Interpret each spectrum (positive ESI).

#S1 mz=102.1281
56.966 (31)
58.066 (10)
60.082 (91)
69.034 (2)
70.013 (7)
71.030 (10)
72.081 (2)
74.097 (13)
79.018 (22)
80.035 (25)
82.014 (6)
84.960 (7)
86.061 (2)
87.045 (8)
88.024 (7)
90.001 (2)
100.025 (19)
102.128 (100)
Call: The ion is C6H16N+. Class: Organonitrogen compounds. Estimated probability 0.96. Retention 13 s.

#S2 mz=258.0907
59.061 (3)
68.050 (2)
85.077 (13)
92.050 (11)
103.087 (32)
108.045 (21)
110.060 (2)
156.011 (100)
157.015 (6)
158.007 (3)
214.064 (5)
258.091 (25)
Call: C10H16N3O3S+; most likely C10H15N3O3S as [M+H]+. No structure assigned. Estimated probability 0.99. Retention 40 s.

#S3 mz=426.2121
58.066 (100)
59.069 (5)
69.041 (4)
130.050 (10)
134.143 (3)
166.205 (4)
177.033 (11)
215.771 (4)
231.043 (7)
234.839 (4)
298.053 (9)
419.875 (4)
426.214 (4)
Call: Unassigned. Retention 70 s.

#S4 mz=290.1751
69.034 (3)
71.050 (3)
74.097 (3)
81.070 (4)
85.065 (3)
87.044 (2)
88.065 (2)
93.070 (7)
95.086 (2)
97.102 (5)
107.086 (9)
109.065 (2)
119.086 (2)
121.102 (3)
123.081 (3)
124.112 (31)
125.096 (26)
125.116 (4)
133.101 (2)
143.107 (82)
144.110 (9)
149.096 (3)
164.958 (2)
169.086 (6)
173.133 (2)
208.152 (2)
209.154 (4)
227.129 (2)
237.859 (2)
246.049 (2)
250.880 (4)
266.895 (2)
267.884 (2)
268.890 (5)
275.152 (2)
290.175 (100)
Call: The ion is C17H24NO3+. Estimated probability 0.99. Retention 147 s.

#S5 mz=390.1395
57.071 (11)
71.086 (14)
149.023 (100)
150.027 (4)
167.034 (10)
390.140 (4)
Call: C16H24NO10+ fits the precursor and fragments; [M+NH4]+ of C16H20O10. Structure not assigned. Retention 177 s.

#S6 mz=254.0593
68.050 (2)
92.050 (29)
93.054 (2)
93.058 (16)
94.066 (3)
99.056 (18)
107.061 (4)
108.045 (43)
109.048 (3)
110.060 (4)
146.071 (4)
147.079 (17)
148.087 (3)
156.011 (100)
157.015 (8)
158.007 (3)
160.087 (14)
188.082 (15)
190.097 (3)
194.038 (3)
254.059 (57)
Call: The ion is C10H12N3O3S+. Class: Benzene and substituted derivatives. Estimated probability 1.00. Retention 177 s.

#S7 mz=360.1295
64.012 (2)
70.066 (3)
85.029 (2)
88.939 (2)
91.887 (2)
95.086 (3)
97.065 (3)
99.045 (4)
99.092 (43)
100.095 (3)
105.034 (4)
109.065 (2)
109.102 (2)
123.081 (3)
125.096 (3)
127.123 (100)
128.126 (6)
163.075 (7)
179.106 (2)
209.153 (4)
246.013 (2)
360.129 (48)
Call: C19H23ClN3S+; most likely C19H22ClN3S as [M+H]+. No structure assigned. Estimated probability 0.98. Retention 212 s.
Ranked candidates for C19H22ClN3S [M+H]+: 2-chloro-10-(3-piperazin-1-ylpropyl)phenothiazine, Clc1ccc2c(c1)N(CCCN1CCNCC1)c1ccccc1S2, p=0.43; Clc1cccc2c1Sc1ccccc1N2CCCN1CCNCC1 (in silico), p=0.04; something else, p=0.53

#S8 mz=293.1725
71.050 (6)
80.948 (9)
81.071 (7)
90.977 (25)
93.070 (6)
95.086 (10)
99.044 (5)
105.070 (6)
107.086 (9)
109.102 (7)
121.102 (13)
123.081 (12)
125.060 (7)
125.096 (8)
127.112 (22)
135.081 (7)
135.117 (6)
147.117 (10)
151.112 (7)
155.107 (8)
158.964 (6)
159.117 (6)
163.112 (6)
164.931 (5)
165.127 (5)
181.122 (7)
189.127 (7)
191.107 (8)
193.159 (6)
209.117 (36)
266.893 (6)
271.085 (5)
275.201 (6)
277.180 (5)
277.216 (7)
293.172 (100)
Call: The ion is C15H26NaO4+. This ion alone may not settle the call. Estimated probability 0.94. Retention 216 s.

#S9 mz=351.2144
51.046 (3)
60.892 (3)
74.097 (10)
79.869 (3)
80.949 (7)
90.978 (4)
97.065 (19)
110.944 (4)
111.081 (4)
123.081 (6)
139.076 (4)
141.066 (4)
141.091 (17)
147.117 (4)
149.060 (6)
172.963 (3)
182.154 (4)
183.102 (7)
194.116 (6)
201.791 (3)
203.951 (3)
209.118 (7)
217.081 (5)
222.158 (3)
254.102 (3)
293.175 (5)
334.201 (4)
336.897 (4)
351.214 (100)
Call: C18H32NaO5+; most likely C18H32O5 as [M+Na]+. No structure assigned. This ion alone may not settle the call. Estimated probability 0.91. Retention 219 s.

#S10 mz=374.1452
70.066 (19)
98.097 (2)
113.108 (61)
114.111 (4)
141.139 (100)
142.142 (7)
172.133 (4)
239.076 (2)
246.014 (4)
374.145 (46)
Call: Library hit: prochlorperazine; C20H24ClN3S; [M+H]+; c12ccccc1N(CCCN1CCN(C)CC1)c1cc(Cl)ccc1S2. Retention 227 s.

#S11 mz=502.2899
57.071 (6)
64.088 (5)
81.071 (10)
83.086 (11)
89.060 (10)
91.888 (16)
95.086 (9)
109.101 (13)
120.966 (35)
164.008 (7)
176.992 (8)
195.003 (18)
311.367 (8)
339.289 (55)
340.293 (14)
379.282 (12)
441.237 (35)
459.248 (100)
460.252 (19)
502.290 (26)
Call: [M+Na]+ of LPE 18:1, C23H46NO7P; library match, given at the level the spectrum supports. Retention 323 s.

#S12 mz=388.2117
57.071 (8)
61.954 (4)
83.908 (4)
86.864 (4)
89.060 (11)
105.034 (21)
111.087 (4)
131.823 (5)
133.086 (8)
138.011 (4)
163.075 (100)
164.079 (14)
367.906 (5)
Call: C22H30NO5+; most likely C22H26O5 as [M+NH4]+. No structure assigned. Estimated probability 0.94. Retention 340 s.

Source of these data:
Source: Homo sapiens
Instrument: Q Exactive
Study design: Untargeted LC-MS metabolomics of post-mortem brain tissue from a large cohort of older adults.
Material: brain tissue
Study: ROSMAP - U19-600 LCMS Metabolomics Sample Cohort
Tags: brain
